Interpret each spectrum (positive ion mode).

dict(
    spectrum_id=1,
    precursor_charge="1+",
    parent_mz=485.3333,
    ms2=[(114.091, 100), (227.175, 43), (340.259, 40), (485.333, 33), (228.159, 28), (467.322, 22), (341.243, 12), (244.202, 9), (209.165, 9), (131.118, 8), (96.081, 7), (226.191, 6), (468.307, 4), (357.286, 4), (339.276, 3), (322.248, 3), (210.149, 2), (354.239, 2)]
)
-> C24H45N4O6+; most likely C24H44N4O6 as [M+H]+. No structure assigned. Class: Carboxylic acids and derivatives. Confidence 0.92. RT = 2.7 min.
Peak assignments: 96.081 = C6H10N+ | 114.091 = C6H12NO+ | 131.118 = C6H15N2O+ | 209.165 = C12H21N2O+ | 226.191 = C12H24N3O+ | 227.175 = C12H23N2O2+ | 228.159 = C12H22NO3+ | 244.202 = C12H26N3O2+ | 340.259 = C18H34N3O3+ | 341.243 = C18H33N2O4+ | 467.322 = C24H43N4O5+ (loss of H2O) | 485.333 = precursor

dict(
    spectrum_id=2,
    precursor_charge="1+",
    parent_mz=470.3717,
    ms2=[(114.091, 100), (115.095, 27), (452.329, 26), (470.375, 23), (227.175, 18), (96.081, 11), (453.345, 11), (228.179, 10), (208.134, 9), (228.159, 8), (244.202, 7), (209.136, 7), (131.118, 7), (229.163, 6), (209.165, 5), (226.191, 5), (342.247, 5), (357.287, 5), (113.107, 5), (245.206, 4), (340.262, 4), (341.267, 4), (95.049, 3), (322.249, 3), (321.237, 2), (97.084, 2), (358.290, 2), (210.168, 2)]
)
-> C24H48N5O4+; most likely C24H47N5O4 as [M+H]+. No structure assigned. Confidence 0.90. RT = 2.8 min.
Peak assignments: 96.081 = C6H10N+ | 113.107 = C6H13N2+ | 114.091 = C6H12NO+ | 131.118 = C6H15N2O+ | 208.134 = C12H18NO2+ | 209.165 = C12H21N2O+ | 226.191 = C12H24N3O+ | 227.175 = C12H23N2O2+ | 228.159 = C12H22NO3+ | 244.202 = C12H26N3O2+ | 453.345 = C24H45N4O4+ (loss of NH3) | 470.375 = precursor
Candidates, with the chance of each: NCCCCCC(=O)NCCCCCC(=O)NCCCCCC(=O)NCCCCCC(N)=O as [M+H]+ (in silico): 0.18 | O=C1CCCCCNC(=O)CCCCCNC(=O)CCCCCNC(=O)CCCCCN1 as [M+NH4]+: 0.05 | something else: 0.77

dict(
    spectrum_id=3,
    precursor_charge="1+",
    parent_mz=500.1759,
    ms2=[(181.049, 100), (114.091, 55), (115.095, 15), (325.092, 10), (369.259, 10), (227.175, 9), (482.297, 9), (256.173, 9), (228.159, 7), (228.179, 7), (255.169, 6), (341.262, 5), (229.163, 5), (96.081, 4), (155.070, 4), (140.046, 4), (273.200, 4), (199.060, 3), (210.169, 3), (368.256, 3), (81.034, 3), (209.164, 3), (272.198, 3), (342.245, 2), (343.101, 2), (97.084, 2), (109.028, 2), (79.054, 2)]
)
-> The ion is C22H30NO12+. Class: Tannins. Confidence 0.99. RT = 2.9 min.
Peak assignments: 181.049 = C9H9O4+ | 228.159 = C12H22NO3+ | 325.092 = C15H17O8+

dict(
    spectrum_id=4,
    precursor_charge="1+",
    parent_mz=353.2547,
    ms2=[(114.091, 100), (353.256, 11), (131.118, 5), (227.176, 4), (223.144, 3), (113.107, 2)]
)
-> The ion is C18H33N4O3+. Confidence 0.98. RT = 2.6 min.
Peak assignments: 114.091 = C6H12NO+ | 131.118 = C6H15N2O+ | 353.256 = precursor

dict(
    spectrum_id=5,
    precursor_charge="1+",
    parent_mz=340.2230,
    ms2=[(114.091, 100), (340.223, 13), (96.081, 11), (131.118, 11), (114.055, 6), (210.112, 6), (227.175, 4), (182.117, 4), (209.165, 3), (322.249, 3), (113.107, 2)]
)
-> C17H30N3O4+; most likely C17H29N3O4 as [M+H]+. No structure assigned. Confidence 0.87. RT = 2.7 min.
Peak assignments: 96.081 = C6H10N+ | 114.055 = C5H8NO2+ | 114.091 = C6H12NO+ | 131.118 = C6H15N2O+ | 210.112 = C11H16NO3+ | 227.175 = C12H23N2O2+ | 340.223 = precursor

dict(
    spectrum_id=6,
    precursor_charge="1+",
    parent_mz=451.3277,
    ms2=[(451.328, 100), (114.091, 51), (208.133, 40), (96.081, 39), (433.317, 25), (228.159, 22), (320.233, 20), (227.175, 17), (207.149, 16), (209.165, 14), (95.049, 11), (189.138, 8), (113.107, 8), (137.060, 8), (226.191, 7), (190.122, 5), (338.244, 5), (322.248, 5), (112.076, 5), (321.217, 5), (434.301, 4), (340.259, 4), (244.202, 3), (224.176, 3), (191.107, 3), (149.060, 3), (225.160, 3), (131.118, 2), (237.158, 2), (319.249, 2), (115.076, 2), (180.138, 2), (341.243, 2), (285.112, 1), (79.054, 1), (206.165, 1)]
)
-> The ion is C24H43N4O4+. Confidence 0.99. RT = 2.6 min.
Peak assignments: 95.049 = C6H7O+ | 96.081 = C6H10N+ | 112.076 = C6H10NO+ | 113.107 = C6H13N2+ | 114.091 = C6H12NO+ | 115.076 = C6H11O2+ | 131.118 = C6H15N2O+ | 137.060 = C8H9O2+ | 149.060 = C9H9O2+ | 189.138 = C12H17N2+ | 190.122 = C12H16NO+ | 191.107 = C12H15O2+ | 207.149 = C12H19N2O+ | 208.133 = C12H18NO2+ | 209.165 = C12H21N2O+ | 224.176 = C12H22N3O+ | 225.160 = C12H21N2O2+ | 226.191 = C12H24N3O+ | 227.175 = C12H23N2O2+ | 228.159 = C12H22NO3+ | 244.202 = C12H26N3O2+ | 319.249 = C18H31N4O+ | 320.233 = C18H30N3O2+ | 321.217 = C18H29N2O3+ | 322.248 = C18H32N3O2+ | 338.244 = C18H32N3O3+ | 340.259 = C18H34N3O3+ | 433.317 = C24H41N4O3+ (loss of H2O) | 434.301 = C24H40N3O4+ (loss of NH3) | 451.328 = precursor

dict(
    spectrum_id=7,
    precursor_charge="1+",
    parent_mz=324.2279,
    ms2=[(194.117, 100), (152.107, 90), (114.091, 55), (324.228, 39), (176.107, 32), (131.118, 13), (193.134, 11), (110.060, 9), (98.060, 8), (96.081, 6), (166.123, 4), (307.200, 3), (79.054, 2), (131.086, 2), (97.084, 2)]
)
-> C17H30N3O3+; most likely C17H29N3O3 as [M+H]+. No structure assigned. Confidence 0.86. RT = 2.8 min.
Peak assignments: 96.081 = C6H10N+ | 98.060 = C5H8NO+ | 110.060 = C6H8NO+ | 114.091 = C6H12NO+ | 131.118 = C6H15N2O+ | 152.107 = C9H14NO+ | 176.107 = C11H14NO+ | 193.134 = C11H17N2O+ | 194.117 = C11H16NO2+ | 324.228 = precursor

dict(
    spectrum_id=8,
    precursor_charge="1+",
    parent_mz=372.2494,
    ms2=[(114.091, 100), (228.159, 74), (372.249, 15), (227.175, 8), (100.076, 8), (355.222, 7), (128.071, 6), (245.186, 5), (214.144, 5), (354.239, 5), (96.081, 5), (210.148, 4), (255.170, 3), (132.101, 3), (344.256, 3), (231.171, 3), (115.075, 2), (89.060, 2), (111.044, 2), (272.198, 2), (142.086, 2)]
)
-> C18H34N3O5+; most likely C18H33N3O5 as [M+H]+. No structure assigned. Confidence 0.80. RT = 2.6 min.
Peak assignments: 96.081 = C6H10N+ | 100.076 = C5H10NO+ | 114.091 = C6H12NO+ | 128.071 = C6H10NO2+ | 214.144 = C11H20NO3+ | 227.175 = C12H23N2O2+ | 228.159 = C12H22NO3+ | 245.186 = C12H25N2O3+ | 354.239 = C18H32N3O4+ (loss of H2O) | 355.222 = C18H31N2O5+ (loss of NH3) | 372.249 = precursor

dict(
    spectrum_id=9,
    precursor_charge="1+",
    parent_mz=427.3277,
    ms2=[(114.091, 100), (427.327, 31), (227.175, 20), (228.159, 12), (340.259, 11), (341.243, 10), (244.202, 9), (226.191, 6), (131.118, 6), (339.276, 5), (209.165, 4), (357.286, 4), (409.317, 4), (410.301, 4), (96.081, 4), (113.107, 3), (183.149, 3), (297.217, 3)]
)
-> C22H43N4O4+; most likely C22H42N4O4 as [M+H]+. No structure assigned. Confidence 0.82. RT = 2.9 min.
Peak assignments: 114.091 = C6H12NO+ | 131.118 = C6H15N2O+ | 209.165 = C12H21N2O+ | 226.191 = C12H24N3O+ | 227.175 = C12H23N2O2+ | 228.159 = C12H22NO3+ | 244.202 = C12H26N3O2+ | 339.276 = C18H35N4O2+ (loss of C4H8O2) | 340.259 = C18H34N3O3+ (loss of C4H9NO) | 341.243 = C18H33N2O4+ (loss of C4H10N2) | 357.286 = C18H37N4O3+ (loss of C4H6O) | 427.327 = precursor
Candidates for C22H42N4O4 [M+H]+, with the chance of each: CCCC(=O)NCCCCCC(=O)NCCCCCC(=O)NCCCCCC(N)=O (in silico): 0.16 | something else: 0.84

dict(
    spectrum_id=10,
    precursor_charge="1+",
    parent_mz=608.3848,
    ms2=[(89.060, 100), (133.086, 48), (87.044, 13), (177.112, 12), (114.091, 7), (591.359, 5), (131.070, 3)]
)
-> The ion is C26H58NO14+. Class: Organooxygen compounds. Confidence 0.99. RT = 2.9 min.
Peak assignments: 87.044 = C4H7O2+ | 89.060 = C4H9O2+ | 133.086 = C6H13O3+ | 177.112 = C8H17O4+ | 591.359 = C26H55O14+ (loss of NH3)

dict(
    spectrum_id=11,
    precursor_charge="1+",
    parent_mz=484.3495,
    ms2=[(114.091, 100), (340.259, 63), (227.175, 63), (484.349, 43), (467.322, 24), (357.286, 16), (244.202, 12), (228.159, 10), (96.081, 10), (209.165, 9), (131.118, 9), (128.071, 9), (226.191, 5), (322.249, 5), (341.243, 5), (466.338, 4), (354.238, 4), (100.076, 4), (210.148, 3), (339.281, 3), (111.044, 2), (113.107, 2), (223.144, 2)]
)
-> C24H46N5O5+; most likely C24H45N5O5 as [M+H]+. No structure assigned. Confidence 0.92. RT = 2.5 min.
Peak assignments: 96.081 = C6H10N+ | 114.091 = C6H12NO+ | 128.071 = C6H10NO2+ | 131.118 = C6H15N2O+ | 209.165 = C12H21N2O+ | 226.191 = C12H24N3O+ | 227.175 = C12H23N2O2+ | 228.159 = C12H22NO3+ | 244.202 = C12H26N3O2+ | 322.249 = C18H32N3O2+ | 340.259 = C18H34N3O3+ | 341.243 = C18H33N2O4+ | 354.238 = C18H32N3O4+ | 357.286 = C18H37N4O3+ | 466.338 = C24H44N5O4+ (loss of H2O) | 467.322 = C24H43N4O5+ (loss of NH3) | 484.349 = precursor
Candidates for C24H45N5O5 [M+H]+, with the chance of each: NC(=O)CCCCCNC(=O)CCCCCNC(=O)CCCCCNC(=O)CCCCC(N)=O (in silico): 0.19 | something else: 0.81

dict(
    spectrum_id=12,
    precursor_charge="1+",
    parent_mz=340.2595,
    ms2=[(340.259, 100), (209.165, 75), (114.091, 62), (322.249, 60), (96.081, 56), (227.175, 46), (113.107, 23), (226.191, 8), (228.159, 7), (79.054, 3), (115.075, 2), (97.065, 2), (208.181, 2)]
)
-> The ion is C18H34N3O3+. Confidence 0.99. RT = 2.8 min.
Peak assignments: 79.054 = C6H7+ | 96.081 = C6H10N+ | 113.107 = C6H13N2+ | 114.091 = C6H12NO+ | 209.165 = C12H21N2O+ | 226.191 = C12H24N3O+ | 227.175 = C12H23N2O2+ | 228.159 = C12H22NO3+ | 322.249 = C18H32N3O2+ (loss of H2O) | 340.259 = precursor

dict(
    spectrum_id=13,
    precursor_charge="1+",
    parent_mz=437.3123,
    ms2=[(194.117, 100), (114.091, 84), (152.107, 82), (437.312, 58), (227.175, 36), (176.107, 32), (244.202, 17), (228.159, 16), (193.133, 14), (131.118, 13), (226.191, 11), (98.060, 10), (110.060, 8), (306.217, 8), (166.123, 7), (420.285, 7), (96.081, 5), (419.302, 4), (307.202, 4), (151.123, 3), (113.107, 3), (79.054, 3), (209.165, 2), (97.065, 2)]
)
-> C23H41N4O4+; most likely C23H40N4O4 as [M+H]+. No structure assigned. Confidence 0.75. RT = 2.6 min.
Peak assignments: 96.081 = C6H10N+ | 98.060 = C5H8NO+ | 110.060 = C6H8NO+ | 114.091 = C6H12NO+ | 131.118 = C6H15N2O+ | 152.107 = C9H14NO+ | 166.123 = C10H16NO+ | 176.107 = C11H14NO+ | 193.133 = C11H17N2O+ | 194.117 = C11H16NO2+ | 226.191 = C12H24N3O+ | 227.175 = C12H23N2O2+ | 228.159 = C12H22NO3+ | 244.202 = C12H26N3O2+ | 306.217 = C17H28N3O2+ | 307.202 = C17H27N2O3+ | 419.302 = C23H39N4O3+ (loss of H2O) | 420.285 = C23H38N3O4+ (loss of NH3) | 437.312 = precursor

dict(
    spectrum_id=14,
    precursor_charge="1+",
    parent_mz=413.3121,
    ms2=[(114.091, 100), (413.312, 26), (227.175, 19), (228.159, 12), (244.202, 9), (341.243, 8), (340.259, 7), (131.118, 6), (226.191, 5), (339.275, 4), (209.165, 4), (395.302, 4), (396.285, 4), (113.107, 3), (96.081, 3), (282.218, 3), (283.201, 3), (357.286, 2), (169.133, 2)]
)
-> Ion formula probably C21H41N4O4+. Confidence 0.70. RT = 2.7 min.
Peak assignments: 114.091 = C6H12NO+ | 131.118 = C6H15N2O+ | 209.165 = C12H21N2O+ | 226.191 = C12H24N3O+ | 227.175 = C12H23N2O2+ | 228.159 = C12H22NO3+ | 244.202 = C12H26N3O2+ | 339.275 = C18H35N4O2+ (loss of C3H6O2) | 340.259 = C18H34N3O3+ (loss of C3H7NO) | 341.243 = C18H33N2O4+ (loss of C3H8N2) | 395.302 = C21H39N4O3+ (loss of H2O) | 413.312 = precursor

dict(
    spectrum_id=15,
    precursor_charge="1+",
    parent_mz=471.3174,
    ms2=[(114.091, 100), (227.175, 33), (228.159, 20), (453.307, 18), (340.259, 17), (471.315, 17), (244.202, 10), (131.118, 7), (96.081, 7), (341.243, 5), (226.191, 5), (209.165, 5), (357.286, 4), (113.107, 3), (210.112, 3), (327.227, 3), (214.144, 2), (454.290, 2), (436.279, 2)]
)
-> C23H43N4O6+; most likely C23H42N4O6 as [M+H]+. No structure assigned. Confidence 0.90. RT = 2.6 min.
Peak assignments: 96.081 = C6H10N+ | 114.091 = C6H12NO+ | 131.118 = C6H15N2O+ | 209.165 = C12H21N2O+ | 226.191 = C12H24N3O+ | 227.175 = C12H23N2O2+ | 228.159 = C12H22NO3+ | 244.202 = C12H26N3O2+ | 340.259 = C18H34N3O3+ | 341.243 = C18H33N2O4+ | 453.307 = C23H41N4O5+ (loss of H2O) | 471.315 = precursor
Candidates for C23H42N4O6 [M+H]+, with the chance of each: NC(=O)CCCCCNC(=O)CCCCCNC(=O)CCCCCNC(=O)CCCC(=O)O (in silico): 0.10 | something else: 0.90

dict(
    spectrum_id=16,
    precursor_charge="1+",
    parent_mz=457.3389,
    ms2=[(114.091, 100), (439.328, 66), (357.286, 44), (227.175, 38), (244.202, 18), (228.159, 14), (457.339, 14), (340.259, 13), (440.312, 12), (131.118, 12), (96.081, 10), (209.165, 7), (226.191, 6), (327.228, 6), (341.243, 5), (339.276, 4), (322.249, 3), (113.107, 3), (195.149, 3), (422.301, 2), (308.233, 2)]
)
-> C23H45N4O5+; most likely C23H44N4O5 as [M+H]+. No structure assigned. Confidence 0.86. RT = 2.6 min.
Peak assignments: 96.081 = C6H10N+ | 114.091 = C6H12NO+ | 131.118 = C6H15N2O+ | 209.165 = C12H21N2O+ | 226.191 = C12H24N3O+ | 227.175 = C12H23N2O2+ | 228.159 = C12H22NO3+ | 244.202 = C12H26N3O2+ | 327.228 = C17H31N2O4+ | 340.259 = C18H34N3O3+ | 341.243 = C18H33N2O4+ | 357.286 = C18H37N4O3+ | 439.328 = C23H43N4O4+ (loss of H2O) | 440.312 = C23H42N3O5+ (loss of NH3) | 457.339 = precursor

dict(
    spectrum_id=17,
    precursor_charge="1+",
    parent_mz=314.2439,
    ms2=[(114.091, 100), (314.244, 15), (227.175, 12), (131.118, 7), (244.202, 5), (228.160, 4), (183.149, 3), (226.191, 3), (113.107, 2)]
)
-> C16H32N3O3+; most likely C16H31N3O3 as [M+H]+. No structure assigned. Confidence 0.87. RT = 2.6 min.
Peak assignments: 114.091 = C6H12NO+ | 131.118 = C6H15N2O+ | 227.175 = C12H23N2O2+ (loss of C4H9NO) | 228.160 = C12H22NO3+ (loss of C4H10N2) | 244.202 = C12H26N3O2+ (loss of C4H6O) | 314.244 = precursor

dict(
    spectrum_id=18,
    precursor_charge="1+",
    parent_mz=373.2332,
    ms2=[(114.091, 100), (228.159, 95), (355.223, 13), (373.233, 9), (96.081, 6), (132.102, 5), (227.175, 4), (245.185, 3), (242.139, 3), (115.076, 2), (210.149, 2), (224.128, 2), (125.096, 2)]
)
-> C18H33N2O6+; most likely C18H32N2O6 as [M+H]+. No structure assigned. Confidence 1.00. RT = 2.8 min.
Peak assignments: 96.081 = C6H10N+ | 114.091 = C6H12NO+ | 132.102 = C6H14NO2+ | 227.175 = C12H23N2O2+ | 228.159 = C12H22NO3+ | 355.223 = C18H31N2O5+ (loss of H2O) | 373.233 = precursor
Candidates for C18H32N2O6 [M+H]+, with the chance of each: O=C(O)CCCCCNC(=O)CCCCCNC(=O)CCCCC(=O)O (in silico): 0.16 | O=C(O)CCCCCNC(=O)CCCCC(=O)NCCCCCC(=O)O: 0.05 | something else: 0.79

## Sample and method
Source given for the study: Homo sapiens
MS platform: Q Exactive
Preparation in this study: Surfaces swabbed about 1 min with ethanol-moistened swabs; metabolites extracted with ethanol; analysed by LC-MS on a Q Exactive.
Extract: ethanol
Setting: house
Material: surface swab
Title: Homechem LCMS data
MassIVE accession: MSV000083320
